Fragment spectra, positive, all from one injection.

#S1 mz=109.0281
53.0387	14% "C4H5+ (C2O2 lost)"
67.0544	2%
71.9620	2%
72.9370	2%
75.0173	2%
75.0210	2%
76.9463	3%
78.9467	3%
78.9506	6%
78.9547	2%
81.0335	100% "C5H5O+ (CO lost)"
82.0366	4%
87.0046	2%
91.9327	2%
ID: Composition C6H5O2+; not identified further. Possibly formed in the source. (p = 1.00). It comes off at 2.1 min.

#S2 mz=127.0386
53.0389	7% "C4H5+ (C2H2O3 lost)"
69.0335	9% "C4H5O+ (C2H2O2 lost)"
71.0127	5% "C3H3O2+ (C3H4O lost)"
71.0491	10% "C4H7O+ (C2O2 lost)"
81.0334	100% "C5H5O+ (CH2O2 lost)"
81.0698	12%
82.0366	5%
82.0649	6%
87.0440	5%
99.0440	6% "C5H7O2+ (CO lost)"
100.0755	15%
109.0283	11% "C6H5O2+ (H2O lost)"
109.1012	10%
127.0387	17% "C6H7O3+ precursor"
ID: Composition C6H7O3+; not identified further. (p = 1.00). It comes off at 1.9 min.

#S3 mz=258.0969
70.0650	5% "C4H8N+"
100.0755	10% "C5H10NO+"
107.0490	7% "C7H7O+"
115.9637	14%
116.0705	6% "C5H10NO2+"
117.9594	8%
119.0491	19% "C8H7O+"
123.0440	23% "C7H7O2+"
128.0702	100% "C6H10NO2+"
135.0439	8% "C8H7O2+"
168.1375	3%
212.0909	42% "C10H14NO4+ (CH2O2 lost)"
217.0684	8%
258.0959	7% "C11H16NO6+ precursor"
ID: Ion formula probably C11H16NO6+. (p = 0.70). It comes off at 2.0 min.

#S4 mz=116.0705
59.0494	2%
69.0700	1%
70.0651	100% "C4H8N+ (CH2O2 lost)"
71.0491	4%
71.0684	4%
75.0260	12%
88.0756	4% "C4H10NO+ (CO lost)"
98.0599	1%
116.0705	28% "C5H10NO2+ precursor"
ID: Composition C5H10NO2+; not identified further. (p = 1.00). It comes off at 1.9 min.

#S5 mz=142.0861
60.0445	3% "C2H6NO+ (C5H6O lost)"
69.0334	4% "C4H5O+ (C3H7NO lost)"
70.0650	9% "C4H8N+ (C3H4O2 lost)"
79.0540	4% "C6H7+ (CH5NO2 lost)"
81.0696	12% "C6H9+ (CH3NO2 lost)"
83.0490	4% "C5H7O+ (C2H5NO lost)"
95.0855	3%
96.0805	5% "C6H10N+ (CH2O2 lost)"
97.0647	4% "C6H9O+ (CH3NO lost)"
97.1013	3%
111.0441	11% "C6H7O2+ (CH5N lost)"
124.0757	29% "C7H10NO+ (H2O lost)"
125.0234	3%
142.0861	100% "C7H12NO2+ precursor"
ID: Ion formula probably C7H12NO2+. (p = 0.78). It comes off at 2.0 min.

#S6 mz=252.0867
81.0335	47% "C5H5O+"
107.0490	18% "C7H7O+"
109.0284	18% "C6H5O2+"
116.0708	14% "C5H10NO2+"
120.0570	13% "C8H8O+•"
137.0598	30% "C8H9O2+"
149.0236	10% "C8H5O3+"
163.0755	8% "C10H11O2+ (C2H3NO3 lost)"
189.0546	73% "C11H9O3+ (CH5NO2 lost)"
191.0703	100% "C11H11O3+ (CH3NO2 lost)"
192.0739	9%
206.0812	12% "C11H12NO3+ (CH2O2 lost)"
208.0964	9% "C11H14NO3+ (CO2 lost)"
252.0870	19% "C12H14NO5+ precursor"
ID: Composition C12H14NO5+; not identified further. (p = 0.99). It comes off at 2.0 min.

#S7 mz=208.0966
59.0494	10% "C3H7O+"
73.0647	8% "C4H9O+"
83.0490	10% "C5H7O+"
84.9595	5%
107.0490	9% "C7H7O+"
121.0645	5% "C8H9O+ (C3H5NO2 lost)"
149.0596	5% "C9H9O2+ (C2H5NO lost)"
155.0337	10%
163.0751	3%
177.0547	6% "C10H9O3+ (CH5N lost)"
179.0697	3%
191.0700	100% "C11H11O3+ (NH3 lost)"
192.0732	7%
208.0966	55% "C11H14NO3+ precursor"
ID: Composition C11H14NO3+; not identified further. (p = 0.93). It comes off at 2.4 min.

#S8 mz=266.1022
70.0651	52% "C4H8N+"
72.0807	11% "C4H10N+"
74.0598	10% "C3H8NO+"
84.0807	14% "C5H10N+"
111.0439	4%
116.0707	6% "C5H10NO2+"
167.0332	14% "C8H7O4+ (C5H9NO lost)"
185.0444	8% "C8H9O5+ (C5H7N lost)"
192.1021	8% "C11H14NO2+ (C2H2O3 lost)"
205.1049	9%
220.0964	100% "C12H14NO3+ (CH2O2 lost)"
221.1001	3%
248.0921	3%
266.1039	17% "C13H16NO5+ precursor"
ID: Ion C13H16NO5+, likely [M+H]+ of C13H15NO5; structure open. (p = 0.91). It comes off at 1.8 min.

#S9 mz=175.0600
69.0334	9% "C4H5O+"
83.0490	36% "C5H7O+ (C2H4O4 lost)"
85.0282	11% "C4H5O2+ (C3H6O3 lost)"
97.0283	98% "C5H5O2+ (C2H6O3 lost)"
111.0074	6% "C5H3O3+ (C2H8O2 lost)"
111.0439	100% "C6H7O2+ (CH2O2 + H2O lost)"
120.0805	7%
128.0704	9%
129.0545	38% "C6H9O3+ (CH2O2 lost)"
133.9283	11%
139.0029	9%
139.0387	40% "C7H7O3+ (2 H2O lost)"
157.0495	26% "C7H9O4+ (H2O lost)"
158.0029	6%
ID: Composition C7H11O5+; not identified further. (p = 1.00). It comes off at 2.3 min.

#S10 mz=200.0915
69.0699	19% "C5H9+"
70.0651	75% "C4H8N+"
74.0962	4%
85.0283	6% "C4H5O2+"
88.0753	4% "C4H10NO+"
111.1166	6%
114.0911	3%
116.0705	100% "C5H10NO2+ (C4H4O2 lost)"
128.0702	4% "C6H10NO2+ (C3H4O2 lost)"
137.9639	5%
154.0862	16% "C8H12NO2+ (CH2O2 lost)"
154.1223	5%
182.0808	5% "C9H12NO3+ (H2O lost)"
200.0912	21% "C9H14NO4+ precursor"
ID: Composition C9H14NO4+; not identified further. Class: Carboxylic acids and derivatives. (p = 1.00). It comes off at 1.8 min.

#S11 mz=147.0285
61.0286	8% "C2H5O2+ (C3H2O3 lost)"
68.9971	82% "C3HO2+ (C2H6O3 lost)"
69.0336	16% "C4H5O+ (CH2O4 lost)"
82.0649	17%
83.0490	21%
86.0599	8%
87.0076	33% "C3H3O3+ (C2H4O2 lost)"
100.0756	54%
101.0596	8%
101.0789	7%
111.0076	59% "C5H3O3+ (2 H2O lost)"
128.0707	9%
129.0181	100% "C5H5O4+ (H2O lost)"
130.0493	9%
ID: Composition C5H7O5+; not identified further. Possibly formed in the source. (p = 1.00). It comes off at 1.9 min.

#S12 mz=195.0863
69.0335	4%
71.0491	5% "C4H7O+"
81.0334	100% "C5H5O+"
82.0367	4%
85.0283	5% "C4H5O2+"
89.0596	16% "C4H9O2+"
99.0439	3%
109.0283	34% "C6H5O2+ (CH10O4 lost)"
110.0317	2%
113.0598	1%
127.0388	9% "C6H7O3+ (CH8O3 lost)"
133.0858	5% "C6H13O3+ (CH2O3 lost)"
141.0545	1%
163.0754	1%
ID: Ion C7H15O6+, likely [M+H]+ of C7H14O6; structure open. (p = 0.96). It comes off at 1.7 min.
Possible structures for C7H14O6 [M+H]+ (probability): Quebrachitol, COC1C(O)C(O)C(O)C(O)C1O 20%; not listed 80%

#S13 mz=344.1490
107.0492	36% "C7H7O+"
119.0492	25% "C8H7O+"
121.0649	37% "C8H9O+"
123.0441	28% "C7H7O2+"
147.0440	35% "C9H7O2+"
163.0751	100% "C10H11O2+"
187.0750	43% "C12H11O2+"
191.0700	30% "C11H11O3+"
215.0698	21% "C13H11O3+"
263.1064	20% "C18H15O2+ (CH7NO3 lost)"
281.1166	35% "C18H17O3+ (CH5NO2 lost)"
309.1119	60% "C19H17O4+ (H2O + NH3 lost)"
326.1377	33% "C19H20NO4+ (H2O lost)"
344.1467	38% "C19H22NO5+ precursor"
ID: Composition C19H22NO5+; not identified further. (p = 0.99). It comes off at 1.9 min.

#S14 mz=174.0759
67.0540	1%
68.9971	6% "C3HO2+"
69.0333	1%
70.0650	2%
71.0488	1%
82.0648	2%
97.0281	1%
100.0754	6% "C5H10NO+ (C2H2O3 lost)"
111.0075	9% "C5H3O3+ (C2H9NO lost)"
128.0704	100% "C6H10NO2+ (CH2O2 lost)"
129.0180	9% "C5H5O4+ (C2H7N lost)"
129.0738	5%
139.0024	16%
174.0760	22% "C7H12NO4+ precursor"
ID: Ion C7H12NO4+, likely [M+H]+ of C7H11NO4; structure open. Class: Carboxylic acids and derivatives. (p = 0.81). It comes off at 1.9 min.

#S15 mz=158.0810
69.0336	2%
70.0651	100%
71.0685	3%
81.0336	3%
83.0490	8% "C5H7O+ (C2H5NO2 lost)"
97.0283	25% "C5H5O2+ (C2H7NO lost)"
98.0317	4%
111.0439	9% "C6H7O2+ (CH5NO lost)"
112.0756	37%
113.0790	2%
116.0704	20%
139.0387	3%
140.0703	5%
158.0817	8% "C7H12NO3+ precursor"
ID: Composition C7H12NO3+; not identified further. Another ion of the same compound would help confirm this. (p = 0.94). It comes off at 2.2 min.

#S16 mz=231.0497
81.0336	4%
95.0491	16% "C6H7O+"
121.0284	9% "C7H5O2+"
123.0439	18% "C7H7O2+"
125.0234	11% "C6H5O3+"
139.0389	6% "C7H7O3+ (C2H4O4 lost)"
141.0544	5% "C7H9O3+ (C2H2O4 lost)"
149.0231	9% "C8H5O3+ (CH6O4 lost)"
167.0338	40% "C8H7O4+ (CH2O2 + H2O lost)"
172.0605	5%
185.0445	6% "C8H9O5+ (CH2O2 lost)"
186.0760	22%
195.0287	100% "C9H7O5+ (2 H2O lost)"
196.0324	7%
ID: Composition C9H11O7+; not identified further. (p = 1.00). It comes off at 2.3 min.

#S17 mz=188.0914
75.0259	7%
84.0443	26% "C4H6NO+"
102.0367	7%
109.1010	6%
111.0077	10% "C5H3O3+ (C3H11NO lost)"
114.0549	8% "C5H8NO2+ (C3H6O2 lost)"
124.0756	8% "C7H10NO+ (CH2O2 + H2O lost)"
128.0705	6% "C6H10NO2+ (C2H4O2 lost)"
129.0182	24% "C5H5O4+ (C3H9N lost)"
142.0497	14% "C6H8NO3+ (C2H6O lost)"
142.0862	100% "C7H12NO2+ (CH2O2 lost)"
170.0810	38% "C8H12NO3+ (H2O lost)"
173.0835	9%
188.0917	30% "C8H14NO4+ precursor"
ID: Composition C8H14NO4+; not identified further. (p = 1.00). It comes off at 1.9 min.

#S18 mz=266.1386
70.0650	31% "C4H8N+"
81.0333	10% "C5H5O+"
84.0806	15% "C5H10N+"
111.0438	8% "C6H7O2+"
139.0388	13% "C7H7O3+"
167.0335	43% "C8H7O4+ (C6H13N lost)"
177.0912	7% "C11H13O2+ (C3H7NO2 lost)"
185.0441	14%
188.1069	25% "C12H14NO+ (C2H6O3 lost)"
216.1016	100% "C13H14NO2+ (CH6O2 lost)"
217.1063	15%
220.0963	28% "C12H14NO3+ (C2H6O lost)"
248.1278	44% "C14H18NO3+ (H2O lost)"
266.1391	8% "C14H20NO4+ precursor"
ID: Composition C14H20NO4+; not identified further. (p = 0.98). It comes off at 2.0 min.

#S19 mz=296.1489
70.0650	7% "C4H8N+"
79.1051	2%
84.0805	8% "C5H10N+"
116.0705	28% "C5H10NO2+"
128.0695	2%
130.0862	59% "C6H12NO2+"
149.0232	16% "C8H5O3+"
157.0494	2%
158.0523	2%
163.0391	11% "C9H7O3+"
167.0702	100% "C9H11O3+"
168.0737	2%
181.0491	7% "C9H9O4+"
254.0868	2%
ID: Composition C15H22NO5+; not identified further. (p = 1.00). It comes off at 2.1 min.

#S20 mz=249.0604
85.0283	23% "C4H5O2+"
95.0490	9% "C6H7O+"
118.0774	25%
123.0438	15% "C7H7O2+"
125.0237	7% "C6H5O3+"
139.0390	6% "C7H7O3+"
161.0958	87%
167.0336	35% "C8H7O4+ (CH6O4 lost)"
169.0492	7% "C8H9O4+ (CH4O4 lost)"
176.1197	6%
185.0444	8% "C8H9O5+ (CH2O2 + H2O lost)"
195.0285	100% "C9H7O5+ (3 H2O lost)"
196.0313	6%
213.0392	15% "C9H9O6+ (2 H2O lost)"
ID: Ion C9H13O8+, likely [M+H]+ of C9H12O8; structure open. (p = 0.98). It comes off at 2.1 min.

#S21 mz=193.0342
59.0492	2%
68.9971	16% "C3HO2+"
111.0075	68% "C5H3O3+ (CH6O4 lost)"
112.0109	2%
113.0231	1%
129.0180	98% "C5H5O4+ (CH2O2 + H2O lost)"
130.0215	3%
139.0024	100%
139.0390	2%
140.0060	5%
141.0177	3%
147.0287	2% "C5H7O5+ (CH2O2 lost)"
156.9806	3%
157.0130	11% "C6H5O5+ (2 H2O lost)"
ID: Putatively Citric acid (C6H8O7, [M+H]+): O=C(O)CC(O)(CC(=O)O)C(=O)O. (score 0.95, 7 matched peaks). It comes off at 1.9 min.

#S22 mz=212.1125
81.0334	100% "C5H5O+"
89.0596	83% "C4H9O2+"
109.0283	56% "C6H5O2+"
127.0389	15% "C6H7O3+ (CH11NO3 lost)"
129.0181	6%
130.0215	8%
133.0858	48% "C6H13O3+ (CH5NO3 lost)"
140.0059	5%
141.0546	5% "C7H9O3+ (H9NO3 lost)"
151.0964	7% "C6H15O4+ (CH3NO2 lost)"
177.1120	8%
195.0884	7%
195.1226	84%
196.1259	5%
ID: Ion C7H18NO6+, likely [M+NH4]+ of C7H14O6; structure open. Class: Organooxygen compounds. (p = 0.98). It comes off at 1.9 min.
Possible structures for C7H14O6 [M+NH4]+ (probability): Quebrachitol, COC1C(O)C(O)C(O)C(O)C1O 36%; COC1C(O)C(O)C(O)C1(O)CO (in silico) 3%; not listed 61%

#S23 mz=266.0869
95.0491	5% "C6H7O+"
123.0438	12% "C7H7O2+"
125.0232	4% "C6H5O3+"
139.0385	3%
141.0544	8% "C7H9O3+"
167.0336	33% "C8H7O4+ (CH9NO4 lost)"
185.0441	20% "C8H9O5+ (CH7NO3 lost)"
188.1066	3%
195.0285	100% "C9H7O5+ (H9NO3 lost)"
196.0320	5%
213.0390	57% "C9H9O6+ (2 H2O + NH3 lost)"
216.1016	13%
231.0494	3%
248.1277	6%
ID: Ion C9H16NO8+, likely [M+NH4]+ of C9H12O8; structure open. Class: Carboxylic acids and derivatives. (p = 0.99). It comes off at 2.1 min.

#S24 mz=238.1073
69.0334	16% "C4H5O+"
70.0651	23% "C4H8N+"
81.0336	18% "C5H5O+"
105.0335	28% "C7H5O+"
116.0705	100% "C5H10NO2+"
123.0440	63% "C7H7O2+"
156.9808	19%
163.0752	28% "C10H11O2+ (C2H5NO2 lost)"
174.9910	12%
175.0753	20% "C11H11O2+ (CH5NO2 lost)"
192.1023	15% "C11H14NO2+ (CH2O2 lost)"
203.0703	54% "C12H11O3+ (H2O + NH3 lost)"
220.0968	35% "C12H14NO3+ (H2O lost)"
238.1077	39% "C12H16NO4+ precursor"
ID: Ion C12H16NO4+, likely [M+H]+ of C12H15NO4; structure open. (p = 0.83). It comes off at 1.9 min.

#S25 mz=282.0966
70.0652	30% "C4H8N+"
108.0614	3%
116.0705	100% "C5H10NO2+"
139.0386	11% "C7H7O3+"
149.0232	12% "C8H5O3+"
150.0267	13%
151.0281	5%
152.0522	3%
167.0345	14% "C8H7O4+"
167.0699	40% "C9H11O3+"
194.9719	3%
217.0865	6%
236.0899	4%
ID: Ion C13H16NO6+, likely [M+H]+ of C13H15NO6; structure open. Class: Carboxylic acids and derivatives. (p = 0.74). It comes off at 2.4 min.

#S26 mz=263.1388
60.0809	46% "C3H10N+"
63.9887	5%
64.9752	5%
130.0861	16% "C6H12NO2+"
148.9339	6%
176.0710	33% "C10H10NO2+ (C4H9NO lost)"
178.9645	7%
204.0655	100% "C11H10NO3+ (C3H9N lost)"
263.1382	56% "C14H19N2O3+ precursor"
ID: Composition C14H19N2O3+; not identified further. (p = 0.99). It comes off at 2.3 min.
Possible structures for C14H18N2O3 [M]+ (probability): C[N+](C)(C)C(Cc1c[nH]c2ccc(O)cc12)C(=O)[O-] 10%; not listed 90%

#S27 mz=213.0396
81.0334	100% "C5H5O+"
82.0367	9%
89.0595	5%
95.0491	12% "C6H7O+"
99.0437	6% "C5H7O2+"
109.0283	46% "C6H5O2+"
110.0315	6%
123.0440	7% "C7H7O2+ (C2H2O4 lost)"
125.0231	7% "C6H5O3+ (C3H4O3 lost)"
127.0387	13% "C6H7O3+ (C3H2O3 lost)"
131.9296	6%
149.0232	5% "C8H5O3+ (CH2O2 + H2O lost)"
167.0338	12% "C8H7O4+ (CH2O2 lost)"
195.0285	16% "C9H7O5+ (H2O lost)"
ID: Composition C9H9O6+; not identified further. (p = 1.00) Co-elutes with S23, which gives this ion as a fragment: possibly formed in the source. It comes off at 2.1 min.

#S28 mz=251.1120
59.0494	5% "C3H7O+"
71.0490	5% "C4H7O+"
81.0333	100% "C5H5O+"
85.0284	6% "C4H5O2+"
109.0282	37% "C6H5O2+"
113.0597	6% "C6H9O2+"
116.0704	10%
120.0567	18% "C8H8O+•"
127.0387	9% "C6H7O3+"
137.0594	20% "C8H9O2+"
149.0230	15% "C8H5O3+"
162.0990	6%
189.0543	23%
191.0700	33%
ID: Ion C10H19O7+, likely [M+H]+ of C10H18O7; structure open. Class: Organooxygen compounds. (p = 0.98). It comes off at 2.0 min.

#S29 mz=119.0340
55.0181	23% "C3H3O+ (CH2O2 + H2O lost)"
58.0651	6%
70.0650	5%
72.0806	5%
73.0283	57% "C3H5O2+ (CH2O2 lost)"
75.0260	12%
76.0254	2%
77.0053	3%
77.0226	7% "C2H5O3+ (C2H2O lost)"
91.0541	48%
101.0232	100% "C4H5O3+ (H2O lost)"
101.0598	2%
102.0266	2%
115.0387	6%
ID: Composition C4H7O4+; not identified further. Another ion of the same compound would help confirm this. (p = 0.94). It comes off at 1.9 min.

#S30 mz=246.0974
70.0651	57% "C4H8N+"
70.0682	7%
85.0283	11% "C4H5O2+"
116.0636	8%
116.0704	53% "C5H10NO2+"
121.0647	30% "C8H9O+"
137.0599	11% "C8H9O2+"
140.9865	7%
144.1018	8% "C7H14NO2+"
163.0017	7%
165.0543	100% "C9H9O3+ (CH7NO3 lost)"
193.0500	39% "C10H9O4+ (2 H2O + NH3 lost)"
200.0920	40% "C9H14NO4+ (CH2O2 lost)"
210.0762	27% "C10H12NO4+ (2 H2O lost)"
ID: Ion C10H16NO6+, likely [M+H]+ of C10H15NO6; structure open. (p = 0.93). It comes off at 2.2 min.
Possible structures for C10H15NO6 [M+H]+ (probability): O=C(O)CCC(C(=O)O)N1CCCC1C(=O)O 11%; O=C(O)CCC(OC(=O)C1CCCN1)C(=O)O (in silico) 4%; O=C(O)C(O)CCC(=O)N1CCCC1C(=O)O (in silico) 3%; not listed 82%

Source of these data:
Organisms in the study include: Aspergillaceae sp., Meruliaceae sp.
Acquired on: Q Exactive Plus
Sample: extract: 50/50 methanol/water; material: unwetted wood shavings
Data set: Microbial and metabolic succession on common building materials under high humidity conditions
Tags: metabolomics, built environment, wood
